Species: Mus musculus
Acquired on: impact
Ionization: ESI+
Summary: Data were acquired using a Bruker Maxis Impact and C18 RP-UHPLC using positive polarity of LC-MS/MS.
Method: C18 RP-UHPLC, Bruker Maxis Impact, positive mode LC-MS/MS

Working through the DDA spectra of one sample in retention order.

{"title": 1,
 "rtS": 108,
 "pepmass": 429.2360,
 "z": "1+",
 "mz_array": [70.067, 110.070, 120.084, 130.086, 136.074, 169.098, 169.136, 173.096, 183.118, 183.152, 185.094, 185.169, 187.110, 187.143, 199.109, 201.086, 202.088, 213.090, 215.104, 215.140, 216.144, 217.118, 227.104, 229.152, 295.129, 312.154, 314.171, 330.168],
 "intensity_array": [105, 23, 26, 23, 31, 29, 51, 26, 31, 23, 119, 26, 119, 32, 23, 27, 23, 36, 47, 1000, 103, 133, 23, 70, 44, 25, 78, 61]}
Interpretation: Likely formula C19H32N4O7 ([M+H]+, ion C19H33N4O7+).
Peaks: 70.067 C4H8N+; 169.136 C9H17N2O+; 185.094 C8H13N2O3+; 187.110 C8H15N2O3+; 215.104 C9H15N2O4+; 215.140 C10H19N2O3+; 314.171 C14H24N3O5+; 330.168 C14H24N3O6+ loss of C5H9NO
Structure candidates for C19H32N4O7 [M+H]+, most likely first: CC(C)C(N)C(=O)NC(CC(=O)O)C(=O)N1CCCC1C(=O)NC(C(=O)O)C(C)C (in silico) (16%); not listed (84%)

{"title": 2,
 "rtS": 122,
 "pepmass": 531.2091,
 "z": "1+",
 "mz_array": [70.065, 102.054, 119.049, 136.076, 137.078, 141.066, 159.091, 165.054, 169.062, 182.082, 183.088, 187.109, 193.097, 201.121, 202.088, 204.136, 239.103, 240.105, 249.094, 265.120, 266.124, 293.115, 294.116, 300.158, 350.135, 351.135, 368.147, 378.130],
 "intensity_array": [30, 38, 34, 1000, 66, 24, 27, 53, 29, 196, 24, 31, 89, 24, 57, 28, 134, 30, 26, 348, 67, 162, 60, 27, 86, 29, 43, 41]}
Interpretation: Likely formula C25H30N4O9 ([M+H]+, ion C25H31N4O9+).
Peaks: 182.082 C9H12NO3+; 193.097 C10H13N2O2+; 202.088 C12H12NO2+; 239.103 C11H15N2O4+; 265.120 C13H17N2O4+; 293.115 C14H17N2O5+; 350.135 C16H20N3O6+; 368.147 C16H22N3O7+; 378.130 C17H20N3O7+
Structure candidates for C25H30N4O9 [M+H]+, most likely first: NC(Cc1ccc(O)cc1)C(=O)NC(CCC(=O)O)C(=O)NCC(=O)NC(Cc1ccc(O)cc1)C(=O)O (in silico) (21%); not listed (79%)

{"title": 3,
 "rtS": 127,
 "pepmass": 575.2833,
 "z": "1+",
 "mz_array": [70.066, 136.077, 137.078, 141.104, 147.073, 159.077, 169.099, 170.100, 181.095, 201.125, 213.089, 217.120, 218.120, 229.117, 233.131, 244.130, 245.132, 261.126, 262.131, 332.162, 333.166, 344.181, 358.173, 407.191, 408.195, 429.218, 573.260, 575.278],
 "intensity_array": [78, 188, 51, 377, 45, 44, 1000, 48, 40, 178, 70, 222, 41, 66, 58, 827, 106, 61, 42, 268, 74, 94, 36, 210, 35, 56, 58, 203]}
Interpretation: Likely formula C27H38N6O8 ([M+H]+, ion C27H39N6O8+). Likely class: Polypeptides.
Peaks: 70.066 C4H8N+; 141.104 C7H13N2O+; 159.077 C6H11N2O3+; 169.099 C8H13N2O2+; 201.125 C9H17N2O3+; 218.120 C13H16NO2+; 229.117 C5H17N4O6+; 233.131 C13H17N2O2+; 244.130 C10H18N3O4+; 261.126 C14H17N2O3+; 332.162 C17H22N3O4+; 344.181 C10H26N5O8+; 407.191 C14H27N6O8+; 429.218 C22H29N4O5+

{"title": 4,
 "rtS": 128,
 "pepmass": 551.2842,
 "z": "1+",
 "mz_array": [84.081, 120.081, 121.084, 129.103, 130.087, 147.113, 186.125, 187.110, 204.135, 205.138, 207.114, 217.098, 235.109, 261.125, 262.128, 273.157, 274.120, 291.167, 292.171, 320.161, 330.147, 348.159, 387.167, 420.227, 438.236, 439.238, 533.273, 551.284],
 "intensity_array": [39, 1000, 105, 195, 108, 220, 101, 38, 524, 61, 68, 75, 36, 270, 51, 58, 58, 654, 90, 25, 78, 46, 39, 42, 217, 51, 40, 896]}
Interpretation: Likely formula C25H38N6O8 ([M+H]+, ion C25H39N6O8+). Likely class: Polypeptides.
Peaks: 130.087 C6H12NO2+; 186.125 C8H16N3O2+; 204.135 C8H18N3O3+; 207.114 C11H15N2O2+; 217.098 C12H13N2O2+; 261.125 C14H17N2O3+; 273.157 C11H21N4O4+; 274.120 C14H16N3O3+; 291.167 C11H23N4O5+; 330.147 C17H20N3O4+; 348.159 C17H22N3O5+; 420.227 C20H30N5O5+; 438.236 C20H32N5O6+; 533.273 C25H37N6O7+ loss of H2O; 551.284 precursor
Structure candidates for C25H38N6O8 [M+H]+, most likely first: CC(=O)NC(C)C(=O)NC(Cc1ccccc1)C(=O)NC(CO)C(=O)NCC(=O)NC(CCCCN)C(=O)O (in silico) (23%); not listed (77%)

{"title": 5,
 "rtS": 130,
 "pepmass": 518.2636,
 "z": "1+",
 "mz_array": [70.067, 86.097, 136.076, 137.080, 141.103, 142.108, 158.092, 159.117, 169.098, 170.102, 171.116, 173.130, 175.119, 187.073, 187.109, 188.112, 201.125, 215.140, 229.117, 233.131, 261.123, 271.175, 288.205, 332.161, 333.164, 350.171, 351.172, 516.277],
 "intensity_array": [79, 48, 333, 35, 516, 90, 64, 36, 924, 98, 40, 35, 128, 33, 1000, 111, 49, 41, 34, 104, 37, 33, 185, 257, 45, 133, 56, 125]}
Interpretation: Likely formula C25H35N5O7 ([M+H]+, ion C25H36N5O7+).
Peaks: 70.067 C4H8N+; 86.097 C5H12N+; 141.103 C7H13N2O+; 169.098 C8H13N2O2+; 187.109 C8H15N2O3+; 201.125 C9H17N2O3+; 215.140 C10H19N2O3+; 233.131 C13H17N2O2+; 288.205 C12H26N5O3+
Structure candidates for C25H35N5O7 [M+H]+, most likely first: CC(N)C(=O)N1CCCC1C(=O)NC(Cc1ccc(O)cc1)C(=O)N1CCCC1C(=O)NC(C)C(=O)O (in silico) (8%); CC(NC(=O)C1CCCN1C(=O)C(C)NC(=O)C1CCCN1C(=O)C(N)Cc1ccc(O)cc1)C(=O)O (in silico) (3%); not listed (89%)

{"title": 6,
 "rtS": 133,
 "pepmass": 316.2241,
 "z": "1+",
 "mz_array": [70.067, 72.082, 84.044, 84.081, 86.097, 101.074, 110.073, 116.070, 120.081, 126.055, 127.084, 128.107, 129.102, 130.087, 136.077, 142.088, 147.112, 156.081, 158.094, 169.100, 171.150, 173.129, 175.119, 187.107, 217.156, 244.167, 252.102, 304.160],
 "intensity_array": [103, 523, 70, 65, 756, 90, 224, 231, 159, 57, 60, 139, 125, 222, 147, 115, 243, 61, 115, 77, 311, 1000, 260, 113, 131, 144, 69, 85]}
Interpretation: Likely formula C15H29N3O4 ([M+H]+, ion C15H30N3O4+).
Peaks: 70.067 C4H8N+; 72.082 C4H10N+; 84.044 C4H6NO+; 84.081 C5H10N+; 86.097 C5H12N+; 116.070 C5H10NO2+; 126.055 C6H8NO2+; 128.107 C7H14NO+; 130.087 C6H12NO2+; 142.088 C7H12NO2+; 156.081 C11H10N+; 158.094 C6H12N3O2+; 171.150 C9H19N2O+; 173.129 C8H17N2O2+; 217.156 C10H21N2O3+ loss of C5H9NO; 244.167 C11H22N3O3+ loss of C4H8O

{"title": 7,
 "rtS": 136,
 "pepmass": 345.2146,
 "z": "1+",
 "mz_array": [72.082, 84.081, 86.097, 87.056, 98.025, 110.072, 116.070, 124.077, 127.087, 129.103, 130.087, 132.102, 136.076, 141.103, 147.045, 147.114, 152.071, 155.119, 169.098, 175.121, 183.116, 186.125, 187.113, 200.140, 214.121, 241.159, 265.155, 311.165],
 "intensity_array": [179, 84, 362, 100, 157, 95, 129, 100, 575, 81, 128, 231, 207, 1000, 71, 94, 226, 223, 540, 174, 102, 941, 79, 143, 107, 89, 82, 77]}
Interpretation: Likely formula C15H28N4O5 ([M+H]+, ion C15H29N4O5+).
Peaks: 72.082 C4H10N+; 84.081 C5H10N+; 86.097 C5H12N+; 87.056 C3H7N2O+; 98.025 C4H4NO2+; 110.072 C5H8N3+; 116.070 C5H10NO2+; 124.077 C7H10NO+; 127.087 C6H11N2O+; 130.087 C6H12NO2+; 132.102 C6H14NO2+; 141.103 C7H13N2O+; 147.045 C9H7O2+; 152.071 C8H10NO2+; 155.119 C8H15N2O+; 169.098 C8H13N2O2+; 186.125 C8H16N3O2+; 187.113 C13H15O+; 200.140 C9H18N3O2+; 265.155 C14H21N2O3+ loss of CH8N2O2
Structure candidates for C15H28N4O5 [M+H]+, most likely first: Asn-Val-Leu, CC(C)CC(NC(=O)C(NC(=O)C(N)CC(N)=O)C(C)C)C(=O)O (19%); Asn-Val-Ile, CCC(C)C(NC(=O)C(NC(=O)C(N)CC(N)=O)C(C)C)C(=O)O (5%); not listed (76%)

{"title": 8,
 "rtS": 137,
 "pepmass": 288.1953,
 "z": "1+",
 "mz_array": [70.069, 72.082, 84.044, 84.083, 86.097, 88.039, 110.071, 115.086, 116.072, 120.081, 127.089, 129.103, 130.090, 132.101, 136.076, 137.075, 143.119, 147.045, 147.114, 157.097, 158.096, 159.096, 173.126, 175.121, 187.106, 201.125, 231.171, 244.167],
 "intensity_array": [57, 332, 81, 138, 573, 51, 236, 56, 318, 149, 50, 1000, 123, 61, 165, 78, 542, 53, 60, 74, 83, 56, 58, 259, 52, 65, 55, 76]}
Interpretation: Likely formula C13H25N3O4 ([M+H]+, ion C13H26N3O4+).
Peaks: 72.082 C4H10N+; 84.044 C4H6NO+; 84.083 C5H10N+; 86.097 C5H12N+; 88.039 C3H6NO2+; 110.071 C5H8N3+; 115.086 C5H11N2O+; 116.072 C5H10NO2+; 143.119 C7H15N2O+; 147.045 C9H7O2+; 201.125 C9H17N2O3+ loss of C4H9NO; 231.171 C11H23N2O3+ loss of C2H3NO; 244.167 C11H22N3O3+ loss of C2H4O
Structure candidates for C13H25N3O4 [M+H]+, most likely first: Gly-Ile-Val, CCC(C)C(NC(=O)CN)C(=O)NC(C(=O)O)C(C)C (7%); Gly-Val-Ile, CCC(C)C(NC(=O)C(NC(=O)CN)C(C)C)C(=O)O (6%); not listed (87%)

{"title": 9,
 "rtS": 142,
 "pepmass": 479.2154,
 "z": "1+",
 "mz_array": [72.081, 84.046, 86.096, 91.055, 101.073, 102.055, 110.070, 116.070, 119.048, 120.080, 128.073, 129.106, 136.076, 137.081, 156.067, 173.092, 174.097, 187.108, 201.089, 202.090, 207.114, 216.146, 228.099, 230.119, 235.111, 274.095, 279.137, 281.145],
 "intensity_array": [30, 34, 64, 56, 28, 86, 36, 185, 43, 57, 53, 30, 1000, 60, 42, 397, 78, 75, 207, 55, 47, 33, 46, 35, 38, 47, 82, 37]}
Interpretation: Likely formula C22H30N4O8 ([M+H]+, ion C22H31N4O8+).
Peaks: 86.096 C5H12N+; 91.055 C7H7+; 102.055 C4H8NO2+; 156.067 C7H10NO3+; 173.092 C7H13N2O3+; 187.108 C8H15N2O3+; 201.089 C8H13N2O4+; 207.114 C11H15N2O2+; 228.099 C9H14N3O4+; 274.095 C11H16NO7+; 279.137 C14H19N2O4+

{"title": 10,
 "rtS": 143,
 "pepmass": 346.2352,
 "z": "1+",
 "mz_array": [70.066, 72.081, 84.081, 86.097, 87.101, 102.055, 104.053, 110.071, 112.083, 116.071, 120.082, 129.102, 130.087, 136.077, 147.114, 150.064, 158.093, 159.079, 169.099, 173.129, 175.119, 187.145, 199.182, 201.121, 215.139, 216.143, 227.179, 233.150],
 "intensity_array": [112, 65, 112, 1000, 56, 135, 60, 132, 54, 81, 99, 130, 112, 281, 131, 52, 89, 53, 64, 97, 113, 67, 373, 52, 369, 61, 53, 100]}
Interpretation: Likely formula C16H31N3O5 ([M+H]+, ion C16H32N3O5+). Likely class: Polypeptides.
Peaks: 70.066 C4H8N+; 72.081 C4H10N+; 84.081 C5H10N+; 86.097 C5H12N+; 102.055 C4H8NO2+; 110.071 C5H8N3+; 116.071 C5H10NO2+; 130.087 C6H12NO2+; 158.093 C6H12N3O2+; 169.099 C8H13N2O2+; 173.129 C8H17N2O2+; 187.145 C9H19N2O2+; 199.182 C11H23N2O+; 227.179 C12H23N2O2+; 233.150 C10H21N2O4+

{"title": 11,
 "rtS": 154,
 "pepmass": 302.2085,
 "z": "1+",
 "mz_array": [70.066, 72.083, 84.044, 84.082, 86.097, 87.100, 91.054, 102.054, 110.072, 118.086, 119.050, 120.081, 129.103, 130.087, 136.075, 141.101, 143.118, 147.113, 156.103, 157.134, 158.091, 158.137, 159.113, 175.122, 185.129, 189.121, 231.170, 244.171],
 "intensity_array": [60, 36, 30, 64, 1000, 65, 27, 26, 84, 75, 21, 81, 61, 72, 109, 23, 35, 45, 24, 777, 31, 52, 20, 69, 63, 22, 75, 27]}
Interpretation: Likely formula C14H27N3O4 ([M+H]+, ion C14H28N3O4+).
Peaks: 70.066 C4H8N+; 84.082 C5H10N+; 86.097 C5H12N+; 110.072 C5H8N3+; 118.086 C5H12NO2+; 130.087 C6H12NO2+; 157.134 C8H17N2O+; 185.129 C9H17N2O2+; 231.170 C11H23N2O3+ loss of C3H5NO
Structure candidates for C14H27N3O4 [M+H]+, most likely first: Ala-Ile-Val, CCC(C)C(NC(=O)C(C)N)C(=O)NC(C(=O)O)C(C)C (10%); Ala-Leu-Val, CC(C)CC(NC(=O)C(C)N)C(=O)NC(C(=O)O)C(C)C (5%); not listed (85%)

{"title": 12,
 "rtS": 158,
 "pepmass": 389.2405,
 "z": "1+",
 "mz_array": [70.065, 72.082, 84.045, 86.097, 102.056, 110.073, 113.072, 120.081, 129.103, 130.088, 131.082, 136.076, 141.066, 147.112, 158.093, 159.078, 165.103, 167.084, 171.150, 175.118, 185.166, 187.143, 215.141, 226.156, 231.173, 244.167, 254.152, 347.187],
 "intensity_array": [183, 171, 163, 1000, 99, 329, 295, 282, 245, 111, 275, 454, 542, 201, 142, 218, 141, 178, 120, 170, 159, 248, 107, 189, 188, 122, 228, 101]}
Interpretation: Likely formula C17H32N4O6 ([M+H]+, ion C17H33N4O6+).
Peaks: 70.065 C4H8N+; 72.082 C4H10N+; 84.045 C4H6NO+; 86.097 C5H12N+; 102.056 C4H8NO2+; 110.073 C5H8N3+; 113.072 C5H9N2O+; 130.088 C6H12NO2+; 131.082 C5H11N2O2+; 141.066 C6H9N2O2+; 158.093 C6H12N3O2+; 159.078 C6H11N2O3+; 165.103 C9H13N2O+; 171.150 C9H19N2O+; 185.166 C10H21N2O+; 215.141 C10H19N2O3+; 226.156 C11H20N3O2+; 231.173 C11H23N2O3+; 244.167 C11H22N3O3+; 254.152 C12H20N3O3+
Structure candidates for C17H32N4O6 [M+H]+, most likely first: CC(C)CC(NC(=O)C(NC(=O)CN)C(C)O)C(=O)NC(C(=O)O)C(C)C (in silico) (11%); CCC(C)C(NC(=O)C(NC(=O)CN)C(C)O)C(=O)NC(C(=O)O)C(C)C (in silico) (3%); not listed (86%)

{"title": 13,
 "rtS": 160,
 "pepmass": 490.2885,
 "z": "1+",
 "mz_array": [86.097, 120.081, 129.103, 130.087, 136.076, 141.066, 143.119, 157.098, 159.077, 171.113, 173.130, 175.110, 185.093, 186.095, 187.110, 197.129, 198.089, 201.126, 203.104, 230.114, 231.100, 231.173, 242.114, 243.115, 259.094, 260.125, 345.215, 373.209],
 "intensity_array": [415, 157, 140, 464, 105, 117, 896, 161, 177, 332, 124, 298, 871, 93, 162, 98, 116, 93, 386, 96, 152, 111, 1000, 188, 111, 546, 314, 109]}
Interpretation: Likely formula C21H39N5O8 ([M+H]+, ion C21H40N5O8+). Likely class: Polypeptides.
Peaks: 86.097 C5H12N+; 130.087 C6H12NO2+; 141.066 C6H9N2O2+; 143.119 C7H15N2O+; 157.098 C7H13N2O2+; 159.077 C6H11N2O3+; 171.113 C8H15N2O2+; 173.130 C8H17N2O2+; 185.093 C8H13N2O3+; 187.110 C8H15N2O3+; 197.129 C10H17N2O2+; 198.089 C8H12N3O3+; 201.126 C9H17N2O3+; 203.104 C8H15N2O4+; 230.114 C9H16N3O4+; 231.100 C9H15N2O5+; 231.173 C11H23N2O3+; 242.114 C10H16N3O4+; 259.094 C10H15N2O6+; 260.125 C10H18N3O5+; 345.215 C15H29N4O5+; 373.209 C16H29N4O6+

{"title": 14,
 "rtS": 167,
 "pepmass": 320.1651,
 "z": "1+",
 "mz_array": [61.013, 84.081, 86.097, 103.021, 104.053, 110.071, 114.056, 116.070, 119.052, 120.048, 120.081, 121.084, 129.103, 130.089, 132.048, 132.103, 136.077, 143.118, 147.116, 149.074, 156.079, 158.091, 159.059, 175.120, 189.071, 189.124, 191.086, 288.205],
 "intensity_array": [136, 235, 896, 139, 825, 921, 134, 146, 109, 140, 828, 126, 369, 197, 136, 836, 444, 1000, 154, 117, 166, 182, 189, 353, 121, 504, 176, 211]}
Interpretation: Likely formula C13H25N3O4S ([M+H]+, ion C13H26N3O4S+).
Peaks: 84.081 C5H10N+; 86.097 C5H12N+; 103.021 C4H7OS+; 104.053 C4H10NS+; 110.071 C5H8N3+; 114.056 C5H8NO2+; 120.048 C4H10NOS+; 132.048 C5H10NOS+; 132.103 C6H14NO2+; 143.118 C7H15N2O+; 149.074 C5H13N2OS+; 159.059 C6H11N2OS+; 189.071 C7H13N2O2S+; 189.124 C8H17N2O3+; 191.086 C7H15N2O2S+

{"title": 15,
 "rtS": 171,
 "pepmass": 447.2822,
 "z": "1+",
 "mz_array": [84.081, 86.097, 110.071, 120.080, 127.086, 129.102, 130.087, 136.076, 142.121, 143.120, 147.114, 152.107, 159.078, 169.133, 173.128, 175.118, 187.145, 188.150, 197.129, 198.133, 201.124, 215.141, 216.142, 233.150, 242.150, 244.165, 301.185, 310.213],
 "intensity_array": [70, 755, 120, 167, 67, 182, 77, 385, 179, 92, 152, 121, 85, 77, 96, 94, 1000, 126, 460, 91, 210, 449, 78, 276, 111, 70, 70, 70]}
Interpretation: Likely formula C20H38N4O7 ([M+H]+, ion C20H39N4O7+).
Peaks: 84.081 C5H10N+; 86.097 C5H12N+; 110.071 C5H8N3+; 127.086 C6H11N2O+; 130.087 C6H12NO2+; 143.120 C7H15N2O+; 152.107 C9H14NO+; 159.078 C6H11N2O3+; 173.128 C8H17N2O2+; 187.145 C9H19N2O2+; 197.129 C10H17N2O2+; 201.124 C9H17N2O3+; 215.141 C10H19N2O3+; 233.150 C10H21N2O4+; 242.150 C11H20N3O3+; 310.213 C16H28N3O3+

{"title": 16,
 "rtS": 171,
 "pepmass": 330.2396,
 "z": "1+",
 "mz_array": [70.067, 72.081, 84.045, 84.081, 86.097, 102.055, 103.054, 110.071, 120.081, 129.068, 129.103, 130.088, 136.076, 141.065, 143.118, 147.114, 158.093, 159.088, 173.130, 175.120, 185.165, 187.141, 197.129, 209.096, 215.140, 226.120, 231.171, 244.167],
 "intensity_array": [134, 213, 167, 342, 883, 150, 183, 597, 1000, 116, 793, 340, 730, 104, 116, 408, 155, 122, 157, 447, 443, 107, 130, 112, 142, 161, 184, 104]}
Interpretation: Likely formula C16H31N3O4 ([M+H]+, ion C16H32N3O4+).
Peaks: 70.067 C4H8N+; 72.081 C4H10N+; 84.045 C4H6NO+; 84.081 C5H10N+; 86.097 C5H12N+; 102.055 C4H8NO2+; 103.054 C8H7+; 110.071 C5H8N3+; 129.068 C5H9N2O2+; 130.088 C6H12NO2+; 143.118 C7H15N2O+; 158.093 C6H12N3O2+; 173.130 C8H17N2O2+; 185.165 C10H21N2O+; 197.129 C10H17N2O2+; 215.140 C10H19N2O3+; 231.171 C11H23N2O3+ loss of C5H9NO; 244.167 C11H22N3O3+ loss of C5H10O

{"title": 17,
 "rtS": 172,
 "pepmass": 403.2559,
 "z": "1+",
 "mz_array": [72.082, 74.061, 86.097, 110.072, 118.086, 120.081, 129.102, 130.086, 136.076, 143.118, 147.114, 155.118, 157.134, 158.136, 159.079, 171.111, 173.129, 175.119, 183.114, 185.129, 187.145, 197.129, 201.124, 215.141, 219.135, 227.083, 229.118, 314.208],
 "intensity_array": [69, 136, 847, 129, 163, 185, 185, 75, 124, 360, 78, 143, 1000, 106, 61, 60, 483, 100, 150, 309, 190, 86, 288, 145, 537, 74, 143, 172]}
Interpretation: Likely formula C18H34N4O6 ([M+H]+, ion C18H35N4O6+).
Peaks: 72.082 C4H10N+; 74.061 C3H8NO+; 86.097 C5H12N+; 110.072 C5H8N3+; 118.086 C5H12NO2+; 143.118 C7H15N2O+; 155.118 C8H15N2O+; 157.134 C8H17N2O+; 159.079 C6H11N2O3+; 173.129 C8H17N2O2+; 183.114 C9H15N2O2+; 185.129 C9H17N2O2+; 187.145 C9H19N2O2+; 197.129 C10H17N2O2+; 201.124 C9H17N2O3+; 215.141 C10H19N2O3+; 219.135 C9H19N2O4+; 229.118 C10H17N2O4+; 314.208 C15H28N3O4+ loss of C3H7NO2
Structure candidates for C18H34N4O6 [M+H]+, most likely first: CC(C)CC(NC(=O)C(C)N)C(=O)NC(C(=O)NC(C(=O)O)C(C)C)C(C)O (in silico) (8%); CCC(C)C(NC(=O)C(C)N)C(=O)NC(C(=O)NC(C(=O)O)C(C)C)C(C)O (in silico) (4%); not listed (88%)

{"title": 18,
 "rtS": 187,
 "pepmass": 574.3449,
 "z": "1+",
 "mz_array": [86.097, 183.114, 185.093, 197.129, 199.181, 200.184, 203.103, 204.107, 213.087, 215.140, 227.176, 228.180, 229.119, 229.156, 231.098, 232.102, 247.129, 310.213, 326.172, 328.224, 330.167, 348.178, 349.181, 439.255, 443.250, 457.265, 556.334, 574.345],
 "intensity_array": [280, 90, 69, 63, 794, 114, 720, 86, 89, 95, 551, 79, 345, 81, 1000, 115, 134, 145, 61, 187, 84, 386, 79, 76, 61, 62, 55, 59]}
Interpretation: Likely formula C26H47N5O9 ([M+H]+, ion C26H48N5O9+).
Peaks: 86.097 C5H12N+; 183.114 C9H15N2O2+; 185.093 C8H13N2O3+; 197.129 C10H17N2O2+; 199.181 C11H23N2O+; 203.103 C8H15N2O4+; 213.087 C9H13N2O4+; 215.140 C10H19N2O3+; 227.176 C12H23N2O2+; 229.119 C10H17N2O4+; 229.156 C11H21N2O3+; 231.098 C9H15N2O5+; 247.129 C10H19N2O5+; 310.213 C16H28N3O3+; 443.250 C20H35N4O7+; 556.334 C26H46N5O8+ loss of H2O; 574.345 precursor

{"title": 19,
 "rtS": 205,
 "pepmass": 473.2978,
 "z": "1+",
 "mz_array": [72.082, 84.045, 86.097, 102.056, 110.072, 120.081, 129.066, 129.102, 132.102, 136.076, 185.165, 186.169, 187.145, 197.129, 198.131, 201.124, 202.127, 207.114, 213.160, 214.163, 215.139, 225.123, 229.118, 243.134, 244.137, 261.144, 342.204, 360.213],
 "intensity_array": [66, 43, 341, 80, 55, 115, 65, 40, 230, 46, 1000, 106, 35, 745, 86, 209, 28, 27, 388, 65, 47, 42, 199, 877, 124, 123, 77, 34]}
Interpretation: Likely formula C22H40N4O7 ([M+H]+, ion C22H41N4O7+).
Peaks: 72.082 C4H10N+; 84.045 C4H6NO+; 86.097 C5H12N+; 102.056 C4H8NO2+; 110.072 C5H8N3+; 129.066 C5H9N2O2+; 132.102 C6H14NO2+; 185.165 C10H21N2O+; 197.129 C10H17N2O2+; 201.124 C9H17N2O3+; 213.160 C11H21N2O2+; 215.139 C10H19N2O3+; 229.118 C10H17N2O4+; 243.134 C11H19N2O4+; 261.144 C11H21N2O5+; 342.204 C16H28N3O5+

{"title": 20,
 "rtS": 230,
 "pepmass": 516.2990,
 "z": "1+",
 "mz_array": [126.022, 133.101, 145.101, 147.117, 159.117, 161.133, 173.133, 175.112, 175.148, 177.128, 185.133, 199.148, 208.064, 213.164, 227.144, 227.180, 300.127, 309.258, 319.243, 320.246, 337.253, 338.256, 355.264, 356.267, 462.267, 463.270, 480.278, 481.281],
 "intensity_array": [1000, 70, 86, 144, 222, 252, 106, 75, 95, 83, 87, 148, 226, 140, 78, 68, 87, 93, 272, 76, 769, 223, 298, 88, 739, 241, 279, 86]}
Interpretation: Likely formula C26H45NO7S ([M+H]+, ion C26H46NO7S+). Likely class: Steroids and steroid derivatives.
Peaks: 126.022 C2H8NO3S+; 133.101 C10H13+; 145.101 C11H13+; 159.117 C12H15+; 161.133 C12H17+; 173.133 C13H17+; 175.148 C13H19+; 177.128 C12H17O+; 185.133 C14H17+; 199.148 C15H19+; 208.064 C7H14NO4S+; 213.164 C16H21+; 227.144 C16H19O+; 227.180 C17H23+; 300.127 C14H22NO4S+; 309.258 C23H33+; 319.243 C24H31+; 337.253 C24H33O+; 355.264 C24H35O2+; 480.278 C26H42NO5S+ loss of 2 H2O
Structure candidates for C26H45NO7S [M+H]+, most likely first: taurohyocholic acid, CC(CCC(=O)NCCS(=O)(=O)O)C1CCC2C3C(O)C(O)C4CC(O)CCC4(C)C3CCC12C (30%); CC(CCC(=O)NCCS(=O)(=O)O)C1CCC2C3(O)CCC4CC(O)CCC4(C)C3CC(O)C12C (5%); CC(CCC(=O)NCCS(=O)(=O)O)C1CCC2C3CC(O)C4CC(O)CCC4(C)C3CC(O)C12C (3%); not listed (62%)

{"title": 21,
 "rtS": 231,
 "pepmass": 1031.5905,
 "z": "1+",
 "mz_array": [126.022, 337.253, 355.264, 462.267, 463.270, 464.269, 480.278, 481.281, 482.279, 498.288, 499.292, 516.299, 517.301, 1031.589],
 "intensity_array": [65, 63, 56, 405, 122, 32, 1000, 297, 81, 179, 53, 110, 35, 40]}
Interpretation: The ion is C52H91N2O14S2+.
Structure candidates for C26H45NO7S [2M+H]+, most likely first: taurohyocholic acid, CC(CCC(=O)NCCS(=O)(=O)O)C1CCC2C3C(O)C(O)C4CC(O)CCC4(C)C3CCC12C (30%); not listed (70%)

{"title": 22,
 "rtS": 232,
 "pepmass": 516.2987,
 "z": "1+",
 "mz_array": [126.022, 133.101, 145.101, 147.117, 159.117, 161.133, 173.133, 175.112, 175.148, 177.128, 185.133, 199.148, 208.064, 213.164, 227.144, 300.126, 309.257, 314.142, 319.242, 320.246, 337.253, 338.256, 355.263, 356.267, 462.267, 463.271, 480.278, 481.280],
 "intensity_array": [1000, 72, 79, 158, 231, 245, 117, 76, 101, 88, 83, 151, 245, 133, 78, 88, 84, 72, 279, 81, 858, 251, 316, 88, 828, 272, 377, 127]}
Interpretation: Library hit: taurohyocholic acid; C26H45NO7S; [M+H]+; CC(CCC(=O)NCCS(=O)(=O)O)C1CCC2C3C(O)C(O)C4CC(O)CCC4(C)C3CCC12C.
Peaks: 126.022 C2H8NO3S+; 133.101 C10H13+; 145.101 C11H13+; 159.117 C12H15+; 161.133 C12H17+; 173.133 C13H17+; 175.148 C13H19+; 177.128 C12H17O+; 185.133 C14H17+; 199.148 C15H19+; 208.064 C7H14NO4S+ (piece *C(C)CCC(=O)NCCS(=O)(=O)O); 213.164 C16H21+; 227.144 C16H19O+; 319.242 C24H31+; 337.253 C24H33O+; 355.263 C24H35O2+; 480.278 C26H42NO5S+ loss of 2 H2O
